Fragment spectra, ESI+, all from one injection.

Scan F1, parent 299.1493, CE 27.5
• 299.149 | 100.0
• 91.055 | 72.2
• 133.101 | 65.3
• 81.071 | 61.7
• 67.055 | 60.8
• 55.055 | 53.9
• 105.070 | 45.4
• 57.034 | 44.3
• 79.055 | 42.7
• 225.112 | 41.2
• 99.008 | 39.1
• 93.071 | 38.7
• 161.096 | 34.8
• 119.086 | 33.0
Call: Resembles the [M+H]+ spectrum of 1,5,9-trihydroxy-5,7,7-trimethyl-4,5a,6,8,8a,9-hexahydro-1H-azuleno[5,6-c]furan-3-one (CC1(C)CC2C(O)C3=C(CC(C)(O)C2C1)C(=O)OC3O, m/z 283.1540); the precursor differs by +O. 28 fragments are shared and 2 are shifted. So [M+H]+ of C15H22O6. The formula is firmer than the structure.
Peaks: 55.055 C4H7+ | 57.034 C3H5O+ | 67.055 C5H7+ | 79.055 C6H7+ | 81.071 C6H9+ | 91.055 C7H7+ | 93.071 C7H9+ | 105.070 C8H9+ | 119.086 C9H11+ | 133.101 C10H13+ | 161.096 C11H13O+ | 299.149 C15H23O6+ (precursor)

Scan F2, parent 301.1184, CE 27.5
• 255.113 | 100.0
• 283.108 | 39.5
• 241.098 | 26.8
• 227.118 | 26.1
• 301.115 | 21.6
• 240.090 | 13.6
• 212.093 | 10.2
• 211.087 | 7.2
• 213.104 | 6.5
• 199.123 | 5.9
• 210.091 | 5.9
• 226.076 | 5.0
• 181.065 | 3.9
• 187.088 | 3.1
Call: Ion C16H17N2O4+, likely [M+H]+ of C16H16N2O4; structure open.
Peaks: 199.123 C13H15N2+ | 210.091 C14H12NO+ (C2H5NO3 lost) | 211.087 C13H11N2O+ (C3H6O3 lost) | 212.093 C10H14NO4+ (C6H3N lost) | 213.104 C13H13N2O+ (C3H4O3 lost) | 227.118 C14H15N2O+ (C2H2O3 lost) | 240.090 C14H12N2O2+• | 241.098 C14H13N2O2+ (C2H4O2 lost) | 255.113 C15H15N2O2+ (CH2O2 lost) | 283.108 C16H15N2O3+ (H2O lost)

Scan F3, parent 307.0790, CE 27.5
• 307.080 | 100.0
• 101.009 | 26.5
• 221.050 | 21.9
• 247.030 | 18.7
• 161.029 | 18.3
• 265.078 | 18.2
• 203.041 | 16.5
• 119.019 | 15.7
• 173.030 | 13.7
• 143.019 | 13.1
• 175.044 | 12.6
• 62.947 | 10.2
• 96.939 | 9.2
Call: Not annotated.

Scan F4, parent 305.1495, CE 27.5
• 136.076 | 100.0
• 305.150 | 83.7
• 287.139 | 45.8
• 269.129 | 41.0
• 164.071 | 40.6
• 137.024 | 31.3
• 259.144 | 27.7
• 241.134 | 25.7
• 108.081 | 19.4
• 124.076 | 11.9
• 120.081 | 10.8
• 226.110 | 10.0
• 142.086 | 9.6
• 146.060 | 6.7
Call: Ion C16H21N2O4+, likely [M+H]+ of C16H20N2O4; structure open.
Peaks: 108.081 C7H10N+ | 120.081 C8H10N+ | 124.076 C7H10NO+ | 136.076 C8H10NO+ | 137.024 C7H5O3+ | 142.086 C7H12NO2+ | 146.060 C9H8NO+ | 164.071 C9H10NO2+ | 226.110 C14H14N2O+• | 241.134 C15H17N2O+ (CH2O2 + H2O lost) | 259.144 C15H19N2O2+ (CH2O2 lost) | 269.129 C16H17N2O2+ (2 H2O lost) | 287.139 C16H19N2O3+ (H2O lost) | 305.150 C16H21N2O4+ (precursor)

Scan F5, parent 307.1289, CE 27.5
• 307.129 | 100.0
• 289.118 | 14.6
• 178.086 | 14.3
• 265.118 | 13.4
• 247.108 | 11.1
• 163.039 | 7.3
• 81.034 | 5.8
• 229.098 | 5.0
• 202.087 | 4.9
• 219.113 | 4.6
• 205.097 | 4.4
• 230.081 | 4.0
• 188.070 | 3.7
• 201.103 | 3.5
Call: Ion formula C15H19N2O5+; adduct and structure open.
Peaks: 81.034 C5H5O+ | 163.039 C9H7O3+ | 178.086 C10H12NO2+ | 188.070 C11H10NO2+ | 201.103 C12H13N2O+ | 202.087 C12H12NO2+ | 205.097 C11H13N2O2+ | 219.113 C12H15N2O2+ (C3H4O3 lost) | 229.098 C13H13N2O2+ (C2H6O3 lost) | 230.081 C13H12NO3+ (C2H7NO2 lost) | 247.108 C13H15N2O3+ (C2H4O2 lost) | 265.118 C13H17N2O4+ (C2H2O lost) | 289.118 C15H17N2O4+ (H2O lost) | 307.129 C15H19N2O5+ (precursor)

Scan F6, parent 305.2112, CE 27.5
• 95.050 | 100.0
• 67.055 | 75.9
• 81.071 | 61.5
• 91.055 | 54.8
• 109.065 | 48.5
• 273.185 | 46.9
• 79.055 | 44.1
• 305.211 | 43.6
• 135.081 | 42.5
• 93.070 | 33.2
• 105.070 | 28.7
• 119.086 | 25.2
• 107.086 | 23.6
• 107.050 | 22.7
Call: Ion formula C19H29O3+; adduct and structure open.
Peaks: 67.055 C5H7+ | 79.055 C6H7+ | 81.071 C6H9+ | 91.055 C7H7+ | 93.070 C7H9+ | 95.050 C6H7O+ | 105.070 C8H9+ | 107.050 C7H7O+ | 107.086 C8H11+ | 109.065 C7H9O+ | 119.086 C9H11+ | 135.081 C9H11O+ | 273.185 C18H25O2+ (CH4O lost) | 305.211 C19H29O3+ (precursor)

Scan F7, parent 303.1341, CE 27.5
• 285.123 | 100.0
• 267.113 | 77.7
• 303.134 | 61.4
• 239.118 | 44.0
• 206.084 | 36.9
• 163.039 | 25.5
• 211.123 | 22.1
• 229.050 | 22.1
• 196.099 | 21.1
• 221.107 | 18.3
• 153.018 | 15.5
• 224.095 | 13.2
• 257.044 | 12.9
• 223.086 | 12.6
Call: Ion C16H19N2O4+, likely [M+H]+ of C16H18N2O4; structure open.
Peaks: 153.018 C7H5O4+ | 163.039 C9H7O3+ | 196.099 C13H12N2+• | 206.084 C14H10N2+• | 211.123 C14H15N2+ (C2H4O4 lost) | 221.107 C15H13N2+ (CH6O4 lost) | 223.086 C14H11N2O+ (C2H8O3 lost) | 224.095 C14H12N2O+• | 229.050 C13H9O4+ (C3H10N2 lost) | 239.118 C15H15N2O+ (CH2O2 + H2O lost) | 267.113 C16H15N2O2+ (2 H2O lost) | 285.123 C16H17N2O3+ (H2O lost) | 303.134 C16H19N2O4+ (precursor)

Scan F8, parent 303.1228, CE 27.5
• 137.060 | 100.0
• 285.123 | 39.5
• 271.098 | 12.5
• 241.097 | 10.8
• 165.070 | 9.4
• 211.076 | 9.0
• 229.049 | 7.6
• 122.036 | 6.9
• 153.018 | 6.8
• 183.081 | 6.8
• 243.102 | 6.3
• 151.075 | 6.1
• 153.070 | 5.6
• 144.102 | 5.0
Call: Ion formula C17H19O5+; adduct and structure open.
Ranked candidates for C17H18O5 [M+H]+: COc1cc(C2Oc3cc(OC)c(O)cc3C2C)ccc1O: 5% | COC1=CC(=O)C(C(C)Cc2ccc(OC)c(O)c2)=CC1=O: 4% | 1,3-bis(4-hydroxy-3-methoxyphenyl)propan-2-one, COc1cc(CC(=O)Cc2ccc(O)c(OC)c2)ccc1O: 3% | Griffithane D, COC1=CC(=O)C(CCCc2ccc(O)c(OC)c2)=CC1=O: 3% | not listed: 85%
Peaks: 137.060 C8H9O2+ | 151.075 C9H11O2+ | 153.018 C7H5O4+ | 153.070 C12H9+ | 165.070 C13H9+ | 183.081 C13H11O+ | 211.076 C14H11O2+ (C3H8O3 lost) | 229.049 C13H9O4+ (C4H10O lost) | 243.102 C15H15O3+ (C2H4O2 lost) | 271.098 C16H15O4+ (CH4O lost)

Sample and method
Species named by the depositors: Nyssa sinensis
Mass spectrometer: Q Exactive
Data set: Reference metabolome of Nyssa sinensis, several tissues, redundant spectra removed
